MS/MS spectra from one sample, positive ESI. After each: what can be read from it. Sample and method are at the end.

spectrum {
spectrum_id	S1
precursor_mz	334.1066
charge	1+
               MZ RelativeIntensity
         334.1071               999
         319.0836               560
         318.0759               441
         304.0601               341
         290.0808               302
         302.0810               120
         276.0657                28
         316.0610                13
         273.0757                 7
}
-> Composition C20H16NO4+; not identified further. Class: Quinolines and derivatives. CE 27.5.
Peak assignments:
  276.0657 C17H10NO3+
  290.0808 C18H12NO3+
  302.0810 C19H12NO3+
  304.0601 C18H10NO4+
  318.0759 C19H12NO4+
  319.0836 C19H13NO4+•
  334.1071 C20H16NO4+ (precursor)

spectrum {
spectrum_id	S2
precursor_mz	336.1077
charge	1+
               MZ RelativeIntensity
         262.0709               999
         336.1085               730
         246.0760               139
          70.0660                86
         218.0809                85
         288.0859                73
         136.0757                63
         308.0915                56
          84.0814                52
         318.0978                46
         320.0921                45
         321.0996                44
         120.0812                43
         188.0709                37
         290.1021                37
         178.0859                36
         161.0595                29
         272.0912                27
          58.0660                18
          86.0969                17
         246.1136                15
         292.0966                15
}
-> C16H18NO7+; most likely C16H17NO7 as [M+H]+. No structure assigned. CE 27.5.
Peak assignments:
  70.0660 C4H8N+
  84.0814 C5H10N+
  120.0812 C8H10N+
  136.0757 C8H10NO+
  218.0809 C12H12NO3+
  246.0760 C13H12NO4+
  262.0709 C13H12NO5+
  288.0859 C15H14NO5+
  318.0978 C16H16NO6+
  336.1085 C16H18NO7+ (precursor)

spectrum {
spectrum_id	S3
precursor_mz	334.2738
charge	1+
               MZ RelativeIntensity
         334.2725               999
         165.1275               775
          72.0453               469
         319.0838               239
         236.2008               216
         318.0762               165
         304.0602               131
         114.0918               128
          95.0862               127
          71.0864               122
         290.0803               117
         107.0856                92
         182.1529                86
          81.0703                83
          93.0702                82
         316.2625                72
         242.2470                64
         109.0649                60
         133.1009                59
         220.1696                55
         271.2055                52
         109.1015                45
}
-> Composition C21H36NO2+; not identified further. CE 27.5.
Peak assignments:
  71.0864 C5H11+
  72.0453 C3H6NO+
  81.0703 C6H9+
  93.0702 C7H9+
  95.0862 C7H11+
  107.0856 C8H11+
  109.0649 C7H9O+
  109.1015 C8H13+
  114.0918 C6H12NO+
  133.1009 C10H13+
  165.1275 C11H17O+
  220.1696 C14H22NO+
  236.2008 C15H26NO+
  242.2470 C15H32NO+
  271.2055 C19H27O+
  316.2625 C21H34NO+
  334.2725 C21H36NO2+ (precursor)

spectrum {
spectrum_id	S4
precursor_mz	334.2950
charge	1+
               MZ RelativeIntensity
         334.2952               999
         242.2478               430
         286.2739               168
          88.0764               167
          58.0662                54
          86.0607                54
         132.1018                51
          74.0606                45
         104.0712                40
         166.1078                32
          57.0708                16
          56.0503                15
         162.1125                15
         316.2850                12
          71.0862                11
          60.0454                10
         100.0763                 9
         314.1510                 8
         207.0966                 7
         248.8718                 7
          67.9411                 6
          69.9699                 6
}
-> Composition C18H40NO4+; not identified further. Class: Organonitrogen compounds. CE 27.5.
Peak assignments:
  58.0662 C3H8N+
  74.0606 C3H8NO+
  86.0607 C4H8NO+
  88.0764 C4H10NO+
  104.0712 C4H10NO2+
  132.1018 C6H14NO2+
  166.1078 C6H16NO4+
  242.2478 C15H32NO+
  286.2739 C17H36NO2+
  334.2952 C18H40NO4+ (precursor)

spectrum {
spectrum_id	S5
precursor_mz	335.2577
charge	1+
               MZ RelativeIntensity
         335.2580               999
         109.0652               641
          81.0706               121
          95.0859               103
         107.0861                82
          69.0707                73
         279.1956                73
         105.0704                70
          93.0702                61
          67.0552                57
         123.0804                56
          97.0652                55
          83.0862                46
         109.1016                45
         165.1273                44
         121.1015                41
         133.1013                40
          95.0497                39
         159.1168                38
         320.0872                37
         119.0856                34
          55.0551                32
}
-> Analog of FA 18:3 methyl ester; mass difference +42.0106, +C2H2O. So [M+H]+ of C21H34O3. The formula is firmer than the structure. CE 27.5.
Peak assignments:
  55.0551 C4H7+
  67.0552 C5H7+
  69.0707 C5H9+
  81.0706 C6H9+
  83.0862 C6H11+
  93.0702 C7H9+
  95.0497 C6H7O+
  95.0859 C7H11+
  97.0652 C6H9O+
  105.0704 C8H9+
  107.0861 C8H11+
  109.0652 C7H9O+
  109.1016 C8H13+
  119.0856 C9H11+
  121.1015 C9H13+
  123.0804 C8H11O+
  133.1013 C10H13+
  159.1168 C12H15+
  165.1273 C11H17O+
  335.2580 C21H35O3+ (precursor)

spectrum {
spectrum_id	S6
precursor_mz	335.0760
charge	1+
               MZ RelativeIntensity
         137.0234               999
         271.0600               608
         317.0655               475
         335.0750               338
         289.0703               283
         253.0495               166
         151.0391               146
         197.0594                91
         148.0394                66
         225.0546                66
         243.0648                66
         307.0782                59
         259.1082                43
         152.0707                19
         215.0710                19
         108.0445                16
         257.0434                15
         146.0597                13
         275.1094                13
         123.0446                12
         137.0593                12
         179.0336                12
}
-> C16H15O8+; most likely C16H14O8 as [M+H]+. No structure assigned. CE 27.5.
Peak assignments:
  137.0234 C7H5O3+
  151.0391 C8H7O3+
  197.0594 C13H9O2+
  225.0546 C14H9O3+
  243.0648 C14H11O4+
  253.0495 C15H9O4+
  271.0600 C15H11O5+
  289.0703 C15H13O6+
  317.0655 C16H13O7+
  335.0750 C16H15O8+ (precursor)
Structure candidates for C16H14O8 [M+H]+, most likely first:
  O=C(c1ccc(O)c(O)c1)c1cc(O)c(O)cc1CC(O)C(=O)O: 0.30
  2,3-bis(3,4-dihydroxyphenyl)butanedioic acid, O=C(O)C(c1ccc(O)c(O)c1)C(C(=O)O)c1ccc(O)c(O)c1: 0.27
  not listed: 0.43

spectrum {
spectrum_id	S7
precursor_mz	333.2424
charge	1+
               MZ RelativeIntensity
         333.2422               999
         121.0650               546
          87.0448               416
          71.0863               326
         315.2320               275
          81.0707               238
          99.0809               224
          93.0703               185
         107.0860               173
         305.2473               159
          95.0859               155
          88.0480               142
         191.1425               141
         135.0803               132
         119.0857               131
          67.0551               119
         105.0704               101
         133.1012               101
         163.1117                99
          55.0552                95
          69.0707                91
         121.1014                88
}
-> Composition C21H33O3+; not identified further. CE 27.5.
Peak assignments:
  55.0552 C4H7+
  67.0551 C5H7+
  69.0707 C5H9+
  71.0863 C5H11+
  81.0707 C6H9+
  87.0448 C4H7O2+
  93.0703 C7H9+
  95.0859 C7H11+
  99.0809 C6H11O+
  105.0704 C8H9+
  107.0860 C8H11+
  119.0857 C9H11+
  121.0650 C8H9O+
  121.1014 C9H13+
  133.1012 C10H13+
  135.0803 C9H11O+
  163.1117 C11H15O+
  191.1425 C13H19O+
  305.2473 C20H33O2+
  315.2320 C21H31O2+
  333.2422 C21H33O3+ (precursor)

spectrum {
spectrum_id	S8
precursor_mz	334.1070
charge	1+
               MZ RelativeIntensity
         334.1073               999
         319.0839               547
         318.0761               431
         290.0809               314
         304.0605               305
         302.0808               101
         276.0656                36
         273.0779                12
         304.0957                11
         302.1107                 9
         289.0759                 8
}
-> Composition C20H16NO4+; not identified further. Class: Quinolines and derivatives. CE 27.5.
Peak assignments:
  276.0656 C17H10NO3+
  290.0809 C18H12NO3+
  302.0808 C19H12NO3+
  304.0605 C18H10NO4+
  318.0761 C19H12NO4+
  319.0839 C19H13NO4+•
  334.1073 C20H16NO4+ (precursor)

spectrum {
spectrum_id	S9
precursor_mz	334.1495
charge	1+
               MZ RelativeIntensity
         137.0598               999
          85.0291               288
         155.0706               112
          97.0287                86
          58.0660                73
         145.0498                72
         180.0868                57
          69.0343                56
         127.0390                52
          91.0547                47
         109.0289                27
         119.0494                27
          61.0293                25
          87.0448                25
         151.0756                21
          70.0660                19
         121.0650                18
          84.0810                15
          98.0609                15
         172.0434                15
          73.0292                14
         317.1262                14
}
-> Composition C14H24NO8+; not identified further. Class: Organooxygen compounds. CE 27.5.
Peak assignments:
  69.0343 C4H5O+
  85.0291 C4H5O2+
  91.0547 C7H7+
  97.0287 C5H5O2+
  127.0390 C6H7O3+
  137.0598 C8H9O2+
  145.0498 C6H9O4+
  155.0706 C8H11O3+
  180.0868 C6H14NO5+

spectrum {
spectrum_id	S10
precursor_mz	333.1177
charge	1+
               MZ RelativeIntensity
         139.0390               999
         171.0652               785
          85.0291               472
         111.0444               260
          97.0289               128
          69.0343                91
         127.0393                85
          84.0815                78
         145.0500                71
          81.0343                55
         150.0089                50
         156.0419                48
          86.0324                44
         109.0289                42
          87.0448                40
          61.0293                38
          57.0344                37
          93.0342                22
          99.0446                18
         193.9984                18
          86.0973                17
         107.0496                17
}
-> C14H21O9+; most likely C14H20O9 as [M+H]+. No structure assigned. Class: Organooxygen compounds. CE 27.5.
Peak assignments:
  69.0343 C4H5O+
  81.0343 C5H5O+
  85.0291 C4H5O2+
  87.0448 C4H7O2+
  97.0289 C5H5O2+
  109.0289 C6H5O2+
  111.0444 C6H7O2+
  127.0393 C6H7O3+
  139.0390 C7H7O3+
  145.0500 C6H9O4+
  171.0652 C8H11O4+
Structure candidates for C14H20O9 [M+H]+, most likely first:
  Koaburaside, COc1cc(OC2OC(CO)C(O)C(O)C2O)cc(OC)c1O: 0.07
  Leonuriside A, COc1cc(O)cc(OC)c1OC1OC(CO)C(O)C(O)C1O: 0.03
  not listed: 0.90

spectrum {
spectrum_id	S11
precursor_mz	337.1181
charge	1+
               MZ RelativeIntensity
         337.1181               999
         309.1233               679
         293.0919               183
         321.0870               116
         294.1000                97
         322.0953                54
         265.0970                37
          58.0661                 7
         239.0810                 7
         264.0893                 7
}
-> C19H17N2O4+; most likely C19H16N2O4 as [M+H]+. No structure assigned. CE 27.5.
Peak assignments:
  265.0970 C16H13N2O2+
  293.0919 C17H13N2O3+
  294.1000 C17H14N2O3+•
  309.1233 C18H17N2O3+
  321.0870 C18H13N2O4+
  337.1181 C19H17N2O4+ (precursor)

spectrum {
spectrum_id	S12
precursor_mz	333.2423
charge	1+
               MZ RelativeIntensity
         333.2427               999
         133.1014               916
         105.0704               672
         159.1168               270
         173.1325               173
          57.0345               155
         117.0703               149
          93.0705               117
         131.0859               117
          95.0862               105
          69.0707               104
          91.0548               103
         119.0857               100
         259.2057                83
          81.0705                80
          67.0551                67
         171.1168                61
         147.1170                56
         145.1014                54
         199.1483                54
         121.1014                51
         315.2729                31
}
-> Composition C21H33O3+; not identified further. CE 27.5.
Peak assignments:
  57.0345 C3H5O+
  67.0551 C5H7+
  69.0707 C5H9+
  81.0705 C6H9+
  91.0548 C7H7+
  93.0705 C7H9+
  95.0862 C7H11+
  105.0704 C8H9+
  117.0703 C9H9+
  119.0857 C9H11+
  121.1014 C9H13+
  131.0859 C10H11+
  133.1014 C10H13+
  145.1014 C11H13+
  147.1170 C11H15+
  159.1168 C12H15+
  171.1168 C13H15+
  173.1325 C13H17+
  199.1483 C15H19+
  259.2057 C18H27O+
  333.2427 C21H33O3+ (precursor)

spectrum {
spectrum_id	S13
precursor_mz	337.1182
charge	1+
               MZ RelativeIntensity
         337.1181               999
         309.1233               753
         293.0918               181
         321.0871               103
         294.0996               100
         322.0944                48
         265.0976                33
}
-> C19H17N2O4+; most likely C19H16N2O4 as [M+H]+. No structure assigned. CE 27.5.
Peak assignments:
  265.0976 C16H13N2O2+
  293.0918 C17H13N2O3+
  294.0996 C17H14N2O3+•
  309.1233 C18H17N2O3+
  321.0871 C18H13N2O4+
  337.1181 C19H17N2O4+ (precursor)

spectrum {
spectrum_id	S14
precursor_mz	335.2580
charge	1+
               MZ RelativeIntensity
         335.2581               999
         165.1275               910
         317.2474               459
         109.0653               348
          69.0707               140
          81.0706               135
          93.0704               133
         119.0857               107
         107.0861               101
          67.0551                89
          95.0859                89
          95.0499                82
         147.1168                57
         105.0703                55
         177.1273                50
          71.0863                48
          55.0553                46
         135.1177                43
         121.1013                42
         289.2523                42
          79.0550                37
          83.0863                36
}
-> C21H35O3+; most likely C21H34O3 as [M+H]+. No structure assigned. CE 27.5.
Peak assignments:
  67.0551 C5H7+
  69.0707 C5H9+
  71.0863 C5H11+
  79.0550 C6H7+
  81.0706 C6H9+
  93.0704 C7H9+
  95.0499 C6H7O+
  95.0859 C7H11+
  105.0703 C8H9+
  107.0861 C8H11+
  109.0653 C7H9O+
  119.0857 C9H11+
  121.1013 C9H13+
  135.1177 C10H15+
  147.1168 C11H15+
  165.1275 C11H17O+
  177.1273 C12H17O+
  289.2523 C20H33O+
  317.2474 C21H33O2+
  335.2581 C21H35O3+ (precursor)

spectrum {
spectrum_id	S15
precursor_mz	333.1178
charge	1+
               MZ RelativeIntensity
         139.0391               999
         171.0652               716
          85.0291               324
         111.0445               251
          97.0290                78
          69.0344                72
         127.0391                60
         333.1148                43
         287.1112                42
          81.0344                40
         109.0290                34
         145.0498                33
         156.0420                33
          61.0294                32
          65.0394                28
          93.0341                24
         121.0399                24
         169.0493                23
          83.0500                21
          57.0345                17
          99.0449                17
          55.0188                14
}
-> C14H21O9+; most likely C14H20O9 as [M+H]+. No structure assigned. Class: Organooxygen compounds. CE 27.5.
Peak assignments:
  69.0344 C4H5O+
  81.0344 C5H5O+
  85.0291 C4H5O2+
  97.0290 C5H5O2+
  111.0445 C6H7O2+
  127.0391 C6H7O3+
  139.0391 C7H7O3+
  171.0652 C8H11O4+
  333.1148 C14H21O9+ (precursor)
Structure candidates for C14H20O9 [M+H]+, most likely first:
  Koaburaside, COc1cc(OC2OC(CO)C(O)C(O)C2O)cc(OC)c1O: 0.07
  Leonuriside A, COc1cc(O)cc(OC)c1OC1OC(CO)C(O)C(O)C1O: 0.03
  not listed: 0.90

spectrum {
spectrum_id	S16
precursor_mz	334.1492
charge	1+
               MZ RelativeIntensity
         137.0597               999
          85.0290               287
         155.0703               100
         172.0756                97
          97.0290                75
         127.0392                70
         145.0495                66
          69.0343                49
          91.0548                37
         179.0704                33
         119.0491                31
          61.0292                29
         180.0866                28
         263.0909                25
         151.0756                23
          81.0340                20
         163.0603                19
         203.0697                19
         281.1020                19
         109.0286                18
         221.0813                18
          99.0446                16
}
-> C14H24NO8+; most likely C14H20O8 as [M+NH4]+. No structure assigned. Class: Organooxygen compounds. CE 27.5.
Peak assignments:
  69.0343 C4H5O+
  85.0290 C4H5O2+
  97.0290 C5H5O2+
  127.0392 C6H7O3+
  137.0597 C8H9O2+
  145.0495 C6H9O4+
  155.0703 C8H11O3+
  172.0756 C11H10NO+
Structure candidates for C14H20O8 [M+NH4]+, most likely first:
  2-Hydroxy-4-(2-hydroxyethyl)phenyl-beta-D-glucopyranoside, OCCc1ccc(OC2OC(CO)C(O)C(O)C2O)c(O)c1: 0.20
  Cimidahurinine, OCCc1ccc(O)c(OC2OC(CO)C(O)C(O)C2O)c1: 0.09
  not listed: 0.71

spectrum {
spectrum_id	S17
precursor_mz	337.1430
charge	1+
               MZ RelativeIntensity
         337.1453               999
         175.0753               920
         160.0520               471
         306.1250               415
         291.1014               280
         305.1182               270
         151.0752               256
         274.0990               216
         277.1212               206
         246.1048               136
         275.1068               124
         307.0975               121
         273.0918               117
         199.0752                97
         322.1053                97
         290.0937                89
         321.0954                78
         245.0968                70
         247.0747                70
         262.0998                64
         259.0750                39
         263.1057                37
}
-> Composition C21H21O4+; not identified further. CE 27.5.
Peak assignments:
  151.0752 C9H11O2+
  160.0520 C10H8O2+•
  175.0753 C11H11O2+
  199.0752 C13H11O2+
  245.0968 C18H13O+
  246.1048 C18H14O+•
  247.0747 C17H11O2+
  259.0750 C18H11O2+
  273.0918 C19H13O2+
  274.0990 C19H14O2+•
  275.1068 C19H15O2+
  291.1014 C19H15O3+
  305.1182 C20H17O3+
  306.1250 C20H18O3+•
  307.0975 C19H15O4+
  337.1453 C21H21O4+ (precursor)

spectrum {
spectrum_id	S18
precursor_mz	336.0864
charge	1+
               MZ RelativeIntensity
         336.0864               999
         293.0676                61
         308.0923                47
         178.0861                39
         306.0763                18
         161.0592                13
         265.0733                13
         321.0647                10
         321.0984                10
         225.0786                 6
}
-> Composition C19H14NO5+; not identified further. CE 27.5.
Peak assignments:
  161.0592 C10H9O2+
  265.0733 C16H11NO3+•
  293.0676 C17H11NO4+•
  306.0763 C18H12NO4+
  308.0923 C18H14NO4+
  321.0647 C18H11NO5+•
  336.0864 C19H14NO5+ (precursor)

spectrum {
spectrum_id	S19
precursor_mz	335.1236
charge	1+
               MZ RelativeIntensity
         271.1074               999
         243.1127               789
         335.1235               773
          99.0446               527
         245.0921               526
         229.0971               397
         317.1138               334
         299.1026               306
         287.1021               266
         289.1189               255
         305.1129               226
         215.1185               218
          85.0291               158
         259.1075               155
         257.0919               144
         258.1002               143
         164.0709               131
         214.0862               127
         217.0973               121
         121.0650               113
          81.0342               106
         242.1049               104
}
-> C16H19N2O6+; most likely C16H18N2O6 as [M+H]+. No structure assigned. CE 27.5.
Peak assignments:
  81.0342 C5H5O+
  85.0291 C4H5O2+
  99.0446 C5H7O2+
  121.0650 C8H9O+
  164.0709 C9H10NO2+
  214.0862 C13H12NO2+
  215.1185 C13H15N2O+
  217.0973 C12H13N2O2+
  229.0971 C13H13N2O2+
  242.1049 C14H14N2O2+•
  243.1127 C14H15N2O2+
  245.0921 C13H13N2O3+
  257.0919 C14H13N2O3+
  258.1002 C14H14N2O3+•
  259.1075 C14H15N2O3+
  271.1074 C15H15N2O3+
  287.1021 C15H15N2O4+
  289.1189 C15H17N2O4+
  299.1026 C16H15N2O4+
  305.1129 C15H17N2O5+
  317.1138 C16H17N2O5+
  335.1235 C16H19N2O6+ (precursor)

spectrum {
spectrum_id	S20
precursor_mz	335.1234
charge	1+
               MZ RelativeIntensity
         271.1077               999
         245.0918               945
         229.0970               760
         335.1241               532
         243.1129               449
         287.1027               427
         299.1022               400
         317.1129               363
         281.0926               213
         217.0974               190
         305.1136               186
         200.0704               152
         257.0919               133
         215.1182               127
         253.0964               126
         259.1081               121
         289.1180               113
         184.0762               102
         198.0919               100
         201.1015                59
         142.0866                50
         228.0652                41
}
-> C16H19N2O6+; most likely C16H18N2O6 as [M+H]+. No structure assigned. CE 27.5.
Peak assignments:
  142.0866 C7H12NO2+
  184.0762 C12H10NO+
  198.0919 C13H12NO+
  200.0704 C12H10NO2+
  201.1015 C12H13N2O+
  215.1182 C13H15N2O+
  217.0974 C12H13N2O2+
  228.0652 C13H10NO3+
  229.0970 C13H13N2O2+
  243.1129 C14H15N2O2+
  245.0918 C13H13N2O3+
  253.0964 C15H13N2O2+
  257.0919 C14H13N2O3+
  259.1081 C14H15N2O3+
  271.1077 C15H15N2O3+
  281.0926 C16H13N2O3+
  287.1027 C15H15N2O4+
  289.1180 C15H17N2O4+
  299.1022 C16H15N2O4+
  305.1136 C15H17N2O5+
  317.1129 C16H17N2O5+
  335.1241 C16H19N2O6+ (precursor)

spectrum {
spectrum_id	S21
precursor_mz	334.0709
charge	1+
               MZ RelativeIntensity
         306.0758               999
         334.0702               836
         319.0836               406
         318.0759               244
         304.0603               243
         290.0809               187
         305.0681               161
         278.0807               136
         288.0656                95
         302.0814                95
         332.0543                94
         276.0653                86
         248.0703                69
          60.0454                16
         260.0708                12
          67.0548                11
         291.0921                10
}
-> Composition C19H12NO5+; not identified further. CE 27.5.
Peak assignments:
  248.0703 C16H10NO2+
  276.0653 C17H10NO3+
  278.0807 C17H12NO3+
  288.0656 C18H10NO3+
  290.0809 C18H12NO3+
  304.0603 C18H10NO4+
  305.0681 C18H11NO4+•
  306.0758 C18H12NO4+
  334.0702 C19H12NO5+ (precursor)

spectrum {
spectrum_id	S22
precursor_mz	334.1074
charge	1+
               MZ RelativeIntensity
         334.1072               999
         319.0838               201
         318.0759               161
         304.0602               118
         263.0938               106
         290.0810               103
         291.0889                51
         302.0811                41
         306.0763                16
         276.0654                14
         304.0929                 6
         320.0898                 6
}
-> Level 3: related to the [M]+ ion of 13-Methylberberine, COc1ccc2c(C)c3[n+](cc2c1OC)CCc1cc2c(cc1-3)OCO2, with -CH4 (-16.0313 Da). That gives C20H16NO4+. Treat the relationship as a lead only. CE 27.5.
Peak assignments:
  263.0938 C17H13NO2+•
  276.0654 C17H10NO3+
  290.0810 C18H12NO3+
  291.0889 C18H13NO3+•
  302.0811 C19H12NO3+
  304.0602 C18H10NO4+
  318.0759 C19H12NO4+
  319.0838 C19H13NO4+•
  334.1072 C20H16NO4+ (precursor)

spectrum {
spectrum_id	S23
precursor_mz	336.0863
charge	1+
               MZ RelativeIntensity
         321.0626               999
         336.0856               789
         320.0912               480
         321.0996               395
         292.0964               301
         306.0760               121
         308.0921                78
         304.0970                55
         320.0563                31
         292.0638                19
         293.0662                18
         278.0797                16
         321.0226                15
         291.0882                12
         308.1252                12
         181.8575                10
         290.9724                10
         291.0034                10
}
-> Composition C19H14NO5+; not identified further. CE 27.5.
Peak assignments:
  292.0964 C18H14NO3+
  306.0760 C18H12NO4+
  308.0921 C18H14NO4+
  321.0626 C18H11NO5+•
  336.0856 C19H14NO5+ (precursor)

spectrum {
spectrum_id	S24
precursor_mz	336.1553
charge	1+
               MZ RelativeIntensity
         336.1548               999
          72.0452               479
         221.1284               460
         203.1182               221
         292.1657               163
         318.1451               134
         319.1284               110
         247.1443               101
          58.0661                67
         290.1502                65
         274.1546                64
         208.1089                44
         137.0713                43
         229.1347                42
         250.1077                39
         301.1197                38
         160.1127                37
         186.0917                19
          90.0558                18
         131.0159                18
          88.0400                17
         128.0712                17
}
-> Composition C16H22N3O5+; not identified further. CE 27.5.
Peak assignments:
  58.0661 C3H8N+
  72.0452 C3H6NO+
  137.0713 C7H9N2O+
  160.1127 C11H14N+
  203.1182 C12H15N2O+
  208.1089 C10H14N3O2+
  221.1284 C12H17N2O2+
  229.1347 C14H17N2O+
  247.1443 C14H19N2O2+
  250.1077 C13H16NO4+
  274.1546 C15H20N3O2+
  290.1502 C15H20N3O3+
  292.1657 C15H22N3O3+
  301.1197 C16H17N2O4+
  318.1451 C16H20N3O4+
  319.1284 C16H19N2O5+
  336.1548 C16H22N3O5+ (precursor)

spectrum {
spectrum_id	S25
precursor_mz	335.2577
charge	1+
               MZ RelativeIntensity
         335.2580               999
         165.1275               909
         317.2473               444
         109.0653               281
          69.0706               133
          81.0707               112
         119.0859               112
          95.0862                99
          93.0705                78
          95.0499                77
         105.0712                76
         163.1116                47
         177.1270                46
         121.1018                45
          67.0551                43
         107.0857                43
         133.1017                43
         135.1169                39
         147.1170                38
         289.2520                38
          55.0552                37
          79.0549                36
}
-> Composition C21H35O3+; not identified further. CE 27.5.
Peak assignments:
  55.0552 C4H7+
  67.0551 C5H7+
  69.0706 C5H9+
  81.0707 C6H9+
  93.0705 C7H9+
  95.0499 C6H7O+
  95.0862 C7H11+
  107.0857 C8H11+
  109.0653 C7H9O+
  119.0859 C9H11+
  121.1018 C9H13+
  133.1017 C10H13+
  135.1169 C10H15+
  147.1170 C11H15+
  163.1116 C11H15O+
  165.1275 C11H17O+
  177.1270 C12H17O+
  289.2520 C20H33O+
  317.2473 C21H33O2+
  335.2580 C21H35O3+ (precursor)

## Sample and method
Source given for the study: Coptis chinensis
MS platform: Q Exactive
Dataset: Reference metabolome of Coptis chinensis, several tissues, redundant spectra removed
